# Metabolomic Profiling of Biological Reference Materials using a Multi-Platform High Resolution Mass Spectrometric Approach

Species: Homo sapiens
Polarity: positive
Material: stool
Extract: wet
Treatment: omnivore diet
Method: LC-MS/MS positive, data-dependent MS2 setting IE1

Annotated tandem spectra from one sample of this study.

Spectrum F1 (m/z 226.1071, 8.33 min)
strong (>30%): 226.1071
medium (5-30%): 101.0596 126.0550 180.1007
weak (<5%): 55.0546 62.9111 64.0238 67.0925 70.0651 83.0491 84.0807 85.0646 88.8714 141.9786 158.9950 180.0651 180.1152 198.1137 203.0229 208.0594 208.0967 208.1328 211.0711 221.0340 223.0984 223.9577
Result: The ion is C11H16NO4+.
Possible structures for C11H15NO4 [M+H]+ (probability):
- 5-(3-hydroxy-2-methyl-4-oxo-1-pyridinyl)pentanoic acid, Cc1c(O)c(=O)ccn1CCCCC(=O)O 26%
- something else 74%
Fragment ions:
- m/z 55.0546 C4H7+ (loss of C7H9NO4)
- m/z 70.0651 C4H8N+ (loss of C7H8O4)
- m/z 83.0491 C5H7O+ (loss of C6H9NO3)
- m/z 84.0807 C5H10N+ (loss of C6H6O4)
- m/z 101.0596 C5H9O2+ (loss of C6H7NO2)
- m/z 126.0550 C6H8NO2+ (loss of C5H8O2)
- m/z 180.0651 C9H10NO3+ (loss of C2H6O)
- m/z 208.0967 C11H14NO3+ (loss of H2O)
- m/z 226.1071 C11H16NO4+ (precursor)

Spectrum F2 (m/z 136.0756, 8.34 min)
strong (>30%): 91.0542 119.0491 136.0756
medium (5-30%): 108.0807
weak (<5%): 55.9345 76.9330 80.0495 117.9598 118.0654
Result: The ion is C8H10NO+.
Fragment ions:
- m/z 80.0495 C5H6N+ (loss of C3H4O)
- m/z 91.0542 C7H7+ (loss of CH3NO)
- m/z 108.0807 C7H10N+ (loss of CO)
- m/z 118.0654 C8H8N+ (loss of H2O)
- m/z 119.0491 C8H7O+ (loss of NH3)
- m/z 136.0756 C8H10NO+ (precursor)

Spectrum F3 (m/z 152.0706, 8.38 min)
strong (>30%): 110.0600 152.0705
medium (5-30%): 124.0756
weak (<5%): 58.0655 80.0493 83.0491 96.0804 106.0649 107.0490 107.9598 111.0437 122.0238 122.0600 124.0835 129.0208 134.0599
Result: The ion is C8H10NO2+.
Fragment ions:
- m/z 107.0490 C7H7O+ (loss of CH3NO)
- m/z 110.0600 C6H8NO+ (loss of C2H2O)
- m/z 122.0238 C6H4NO2+ (loss of C2H6)
- m/z 124.0756 C7H10NO+ (loss of CO)
- m/z 134.0599 C8H8NO+ (loss of H2O)
- m/z 152.0705 C8H10NO2+ (precursor)

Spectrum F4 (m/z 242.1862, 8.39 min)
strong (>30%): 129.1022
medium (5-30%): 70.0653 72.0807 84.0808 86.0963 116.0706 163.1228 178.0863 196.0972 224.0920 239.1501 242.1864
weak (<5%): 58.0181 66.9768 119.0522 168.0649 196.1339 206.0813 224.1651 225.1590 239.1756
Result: The ion is C12H24N3O2+. Class: Carboxylic acids and derivatives.
Possible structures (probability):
- isoleucyl-lysine, CCC(C)C(N)C(=O)NC(CCCCN)C(=O)O as [M+H-H2O]+ 9%
- 3-(4-aminobutyl)-6-(2-methylpropyl)piperazine-2,5-dione, CC(C)CC1NC(=O)C(CCCCN)NC1=O as [M+H]+ 8%
- something else 83%
Fragment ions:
- m/z 70.0653 C4H8N+ (loss of C8H16N2O2)
- m/z 72.0807 C4H10N+ (loss of C8H14N2O2)
- m/z 84.0808 C5H10N+ (loss of C7H14N2O2)
- m/z 86.0963 C5H12N+ (loss of C7H12N2O2)
- m/z 116.0706 C5H10NO2+ (loss of C7H14N2)
- m/z 129.1022 C6H13N2O+ (loss of C6H11NO)
- m/z 163.1228 C10H15N2+ (loss of C2H9NO2)
- m/z 242.1864 C12H24N3O2+ (precursor)

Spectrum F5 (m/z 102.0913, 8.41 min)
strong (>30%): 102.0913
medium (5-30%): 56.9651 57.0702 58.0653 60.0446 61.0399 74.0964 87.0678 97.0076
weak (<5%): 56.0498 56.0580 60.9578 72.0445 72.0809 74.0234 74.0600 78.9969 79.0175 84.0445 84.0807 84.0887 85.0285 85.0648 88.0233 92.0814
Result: The ion is C5H12NO+.
Fragment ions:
- m/z 56.0498 C3H6N+ (loss of C2H6O)
- m/z 57.0702 C4H9+ (loss of CH3NO)
- m/z 58.0653 C3H8N+ (loss of C2H4O)
- m/z 60.0446 C2H6NO+ (loss of C3H6)
- m/z 72.0809 C4H10N+ (loss of CH2O)
- m/z 74.0600 C3H8NO+ (loss of C2H4)
- m/z 74.0964 C4H12N+ (loss of CO)
- m/z 84.0807 C5H10N+ (loss of H2O)
- m/z 85.0648 C5H9O+ (loss of NH3)
- m/z 102.0913 C5H12NO+ (precursor)

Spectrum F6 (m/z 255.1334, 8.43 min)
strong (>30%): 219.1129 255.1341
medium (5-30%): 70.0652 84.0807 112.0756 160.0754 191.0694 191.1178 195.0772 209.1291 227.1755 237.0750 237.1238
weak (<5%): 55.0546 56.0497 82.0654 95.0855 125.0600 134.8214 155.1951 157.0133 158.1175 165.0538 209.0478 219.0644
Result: Tentative composition C12H19N2O4+.
Fragment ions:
- m/z 55.0546 C4H7+
- m/z 56.0497 C3H6N+ (loss of C9H13NO4)
- m/z 70.0652 C4H8N+ (loss of C8H11NO4)
- m/z 82.0654 C5H8N+ (loss of C7H11NO4)
- m/z 84.0807 C5H10N+ (loss of C7H9NO4)
- m/z 95.0855 C7H11+ (loss of C5H8N2O4)
- m/z 112.0756 C6H10NO+ (loss of C6H9NO3)
- m/z 125.0600 C7H9O2+ (loss of C5H10N2O2)
- m/z 158.1175 C8H16NO2+ (loss of C4H3NO2)
- m/z 160.0754 C10H10NO+ (loss of C2H9NO3)
- m/z 165.0538 C9H9O3+ (loss of C3H10N2O)
- m/z 191.0694 C11H11O3+ (loss of CH8N2O)
- m/z 191.1178 C11H15N2O+ (loss of CH2O2 + H2O)
- m/z 195.0772 C9H11N2O3+ (loss of C3H8O)
- m/z 209.1291 C11H17N2O2+ (loss of CH2O2)
- m/z 219.1129 C12H15N2O2+ (loss of 2 H2O)
- m/z 237.1238 C12H17N2O3+ (loss of H2O)
- m/z 255.1341 C12H19N2O4+ (precursor)

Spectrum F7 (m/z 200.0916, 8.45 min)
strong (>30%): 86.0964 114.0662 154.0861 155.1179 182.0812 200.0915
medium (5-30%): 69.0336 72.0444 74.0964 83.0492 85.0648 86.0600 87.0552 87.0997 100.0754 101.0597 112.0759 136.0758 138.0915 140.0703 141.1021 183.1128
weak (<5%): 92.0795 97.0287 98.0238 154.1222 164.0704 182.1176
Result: The ion is C9H14NO4+.
Fragment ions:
- m/z 69.0336 C4H5O+ (loss of C5H9NO3)
- m/z 72.0444 C3H6NO+ (loss of C6H8O3)
- m/z 83.0492 C5H7O+ (loss of C4H7NO3)
- m/z 85.0648 C5H9O+ (loss of C4H5NO3)
- m/z 86.0600 C4H8NO+ (loss of C5H6O3)
- m/z 86.0964 C5H12N+ (loss of C4H2O4)
- m/z 97.0287 C5H5O2+ (loss of C4H9NO2)
- m/z 98.0238 C4H4NO2+ (loss of C5H10O2)
- m/z 100.0754 C5H10NO+ (loss of C4H4O3)
- m/z 101.0597 C5H9O2+ (loss of C4H5NO2)
- m/z 112.0759 C6H10NO+ (loss of C3H4O3)
- m/z 136.0758 C8H10NO+ (loss of CH2O2 + H2O)
- m/z 138.0915 C8H12NO+ (loss of CH2O3)
- m/z 140.0703 C7H10NO2+ (loss of C2H4O2)
- m/z 154.0861 C8H12NO2+ (loss of CH2O2)
- m/z 164.0704 C9H10NO2+ (loss of 2 H2O)
- m/z 182.0812 C9H12NO3+ (loss of H2O)
- m/z 200.0915 C9H14NO4+ (precursor)

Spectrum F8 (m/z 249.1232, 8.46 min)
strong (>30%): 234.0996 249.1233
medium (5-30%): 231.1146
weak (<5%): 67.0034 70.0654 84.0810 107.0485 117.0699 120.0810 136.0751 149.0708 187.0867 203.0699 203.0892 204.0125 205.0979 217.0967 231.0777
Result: Tentative composition C13H17N2O3+.
Fragment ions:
- m/z 70.0654 C4H8N+ (loss of C9H9NO3)
- m/z 84.0810 C5H10N+ (loss of C8H7NO3)
- m/z 107.0485 C7H7O+ (loss of C6H10N2O2)
- m/z 117.0699 C9H9+ (loss of C4H8N2O3)
- m/z 120.0810 C8H10N+ (loss of C5H7NO3)
- m/z 136.0751 C8H10NO+ (loss of C5H7NO2)
- m/z 149.0708 C8H9N2O+ (loss of C5H8O2)
- m/z 187.0867 C11H11N2O+ (loss of C2H6O2)
- m/z 203.0699 C12H11O3+ (loss of CH6N2)
- m/z 205.0979 C11H13N2O2+ (loss of C2H4O)
- m/z 217.0967 C12H13N2O2+ (loss of CH4O)
- m/z 234.0996 C12H14N2O3+•
- m/z 249.1233 C13H17N2O3+ (precursor)
